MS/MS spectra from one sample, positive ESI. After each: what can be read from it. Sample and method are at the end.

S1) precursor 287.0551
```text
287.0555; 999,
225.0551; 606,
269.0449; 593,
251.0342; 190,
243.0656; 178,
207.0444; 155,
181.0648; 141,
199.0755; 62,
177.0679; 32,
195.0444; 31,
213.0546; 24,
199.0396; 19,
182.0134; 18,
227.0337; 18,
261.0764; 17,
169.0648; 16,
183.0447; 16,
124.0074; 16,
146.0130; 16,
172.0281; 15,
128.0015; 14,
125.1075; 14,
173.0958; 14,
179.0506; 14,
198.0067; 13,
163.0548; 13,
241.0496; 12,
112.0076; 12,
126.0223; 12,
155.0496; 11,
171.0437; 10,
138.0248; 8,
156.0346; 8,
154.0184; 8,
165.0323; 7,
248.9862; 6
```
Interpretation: Peaks explained: 269.0449 C15H9O5+, 225.0551 C14H9O3+. The ion is best explained as C15H11O6+. Observed at 127 s.

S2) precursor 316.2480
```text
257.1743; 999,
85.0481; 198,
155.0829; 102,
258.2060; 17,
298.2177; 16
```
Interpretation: Composition C17H34NO4+; not identified further. Observed at 209 s.

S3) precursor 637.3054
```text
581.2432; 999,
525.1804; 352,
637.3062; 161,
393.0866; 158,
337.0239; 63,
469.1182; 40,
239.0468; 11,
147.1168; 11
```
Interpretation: Best formula C29H48O15 as [M+H]+; not identified further. Observed at 527 s.

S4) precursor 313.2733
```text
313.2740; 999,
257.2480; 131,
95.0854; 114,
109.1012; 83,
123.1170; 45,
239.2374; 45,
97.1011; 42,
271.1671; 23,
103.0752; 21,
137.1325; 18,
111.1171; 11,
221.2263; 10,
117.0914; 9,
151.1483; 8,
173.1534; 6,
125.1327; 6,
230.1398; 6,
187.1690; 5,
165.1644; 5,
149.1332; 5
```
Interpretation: Composition C19H37O3+; not identified further. Likely class: Glycerolipids. Observed at 579 s.

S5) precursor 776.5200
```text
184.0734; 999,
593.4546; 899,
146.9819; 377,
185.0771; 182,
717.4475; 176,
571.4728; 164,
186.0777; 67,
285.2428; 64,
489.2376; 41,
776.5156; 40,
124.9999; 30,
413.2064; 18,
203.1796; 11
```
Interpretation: Fragments: 717.4475 C39H67NaO8P+, 571.4728 C37H63O4+, 489.2376 C25H39NaO6P+, 285.2428 C17H33O3+, 146.9819 C2H5NaO4P+. Composition C42H76NNaO8P+; not identified further. Likely class: Glycerophospholipids. Observed at 990 s.

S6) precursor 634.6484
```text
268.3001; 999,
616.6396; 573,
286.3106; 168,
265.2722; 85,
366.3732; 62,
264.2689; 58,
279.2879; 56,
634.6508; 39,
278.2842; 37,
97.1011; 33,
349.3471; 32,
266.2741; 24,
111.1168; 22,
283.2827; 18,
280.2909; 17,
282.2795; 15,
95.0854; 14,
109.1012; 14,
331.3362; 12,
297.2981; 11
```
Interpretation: Fragments: 616.6396 C42H82NO+, 268.3001 C18H38N+. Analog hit: Cer 42:1;O2 | [M+H]+ | delta -15.9949 | -O. Formula C42H83NO2, [M+H]+. The link is tentative. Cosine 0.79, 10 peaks. Observed at 1505 s.

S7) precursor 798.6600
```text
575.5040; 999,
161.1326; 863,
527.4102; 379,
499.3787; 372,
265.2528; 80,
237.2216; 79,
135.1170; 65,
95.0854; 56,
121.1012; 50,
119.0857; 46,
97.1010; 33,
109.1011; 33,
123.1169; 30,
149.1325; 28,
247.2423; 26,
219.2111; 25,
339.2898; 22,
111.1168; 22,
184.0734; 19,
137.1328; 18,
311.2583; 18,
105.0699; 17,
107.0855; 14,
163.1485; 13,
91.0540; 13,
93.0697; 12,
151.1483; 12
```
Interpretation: Peaks explained: 575.5040 C37H67O4+, 161.1326 C12H17+. Tentative composition C50H88NO6+. Observed at 1519 s.

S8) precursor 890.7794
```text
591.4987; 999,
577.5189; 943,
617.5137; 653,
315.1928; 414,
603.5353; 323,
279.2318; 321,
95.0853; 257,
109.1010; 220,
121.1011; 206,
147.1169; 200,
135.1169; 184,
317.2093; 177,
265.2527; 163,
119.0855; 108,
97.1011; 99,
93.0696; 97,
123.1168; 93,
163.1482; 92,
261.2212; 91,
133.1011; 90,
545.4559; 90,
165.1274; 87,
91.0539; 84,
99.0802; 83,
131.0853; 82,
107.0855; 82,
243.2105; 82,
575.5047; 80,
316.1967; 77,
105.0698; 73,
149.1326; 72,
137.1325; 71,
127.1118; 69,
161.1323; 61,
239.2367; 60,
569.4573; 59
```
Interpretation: Main product ions: 591.4987 C37H67O5+, 577.5189 C37H69O4+. Tentative composition C55H104NO7+. Observed at 1546 s.

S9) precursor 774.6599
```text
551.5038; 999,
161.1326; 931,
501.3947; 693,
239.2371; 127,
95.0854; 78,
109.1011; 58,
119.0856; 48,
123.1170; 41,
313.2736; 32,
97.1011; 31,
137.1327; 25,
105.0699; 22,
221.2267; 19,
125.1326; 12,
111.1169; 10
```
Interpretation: Ion C48H88NO6+, likely [M+NH4]+ of C48H84O6; structure open. Likely class: Glycerolipids. Observed at 1558 s.
Candidates for C48H84O6 [M+NH4]+, with the chance of each: CCCCCCCCCCCCCCCC(=O)OCC(COC(=O)CCCCCCCCCCCCCCC)OC(=O)C(C)c1ccc(CC(C)C)cc1 (30%) | CCCCCCCCCCCCCCCC(=O)OCC(COC(=O)C(C)c1ccc(CC(C)C)cc1)OC(=O)CCCCCCCCCCCCCCC (in silico) (3%) | none of these (67%)

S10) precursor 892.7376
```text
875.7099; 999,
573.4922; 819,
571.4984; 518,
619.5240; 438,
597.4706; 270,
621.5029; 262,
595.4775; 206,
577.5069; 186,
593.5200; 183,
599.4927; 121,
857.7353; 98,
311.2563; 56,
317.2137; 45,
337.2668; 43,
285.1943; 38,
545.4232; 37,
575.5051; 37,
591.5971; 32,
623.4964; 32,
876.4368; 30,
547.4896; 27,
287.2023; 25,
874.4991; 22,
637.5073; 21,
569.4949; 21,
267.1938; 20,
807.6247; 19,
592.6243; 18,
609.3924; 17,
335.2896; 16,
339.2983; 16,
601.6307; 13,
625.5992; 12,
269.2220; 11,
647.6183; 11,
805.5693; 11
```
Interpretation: Composition C57H98NO6+; not identified further. Likely class: Glycerolipids. Observed at 1566 s.

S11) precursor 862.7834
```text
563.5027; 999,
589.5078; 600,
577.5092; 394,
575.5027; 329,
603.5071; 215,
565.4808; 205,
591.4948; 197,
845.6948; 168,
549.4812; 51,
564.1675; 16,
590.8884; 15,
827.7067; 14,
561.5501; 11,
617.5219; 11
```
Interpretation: Composition C54H104NO6+; not identified further. Likely class: Glycerolipids. Observed at 1666 s.

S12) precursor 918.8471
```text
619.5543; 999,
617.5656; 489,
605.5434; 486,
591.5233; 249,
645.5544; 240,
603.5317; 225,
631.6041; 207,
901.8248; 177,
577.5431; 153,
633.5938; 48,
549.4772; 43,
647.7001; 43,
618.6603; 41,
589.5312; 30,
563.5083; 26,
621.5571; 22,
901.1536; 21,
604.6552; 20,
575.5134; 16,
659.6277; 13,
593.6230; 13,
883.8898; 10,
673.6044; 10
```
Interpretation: Main product ions: 901.8248 C58H109O6+, 631.6041 C42H79O3+. Composition C58H112NO6+; not identified further. Likely class: Glycerolipids. Observed at 1730 s.

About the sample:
Source: Homo sapiens
MS platform: LTQ Velos ETD
Run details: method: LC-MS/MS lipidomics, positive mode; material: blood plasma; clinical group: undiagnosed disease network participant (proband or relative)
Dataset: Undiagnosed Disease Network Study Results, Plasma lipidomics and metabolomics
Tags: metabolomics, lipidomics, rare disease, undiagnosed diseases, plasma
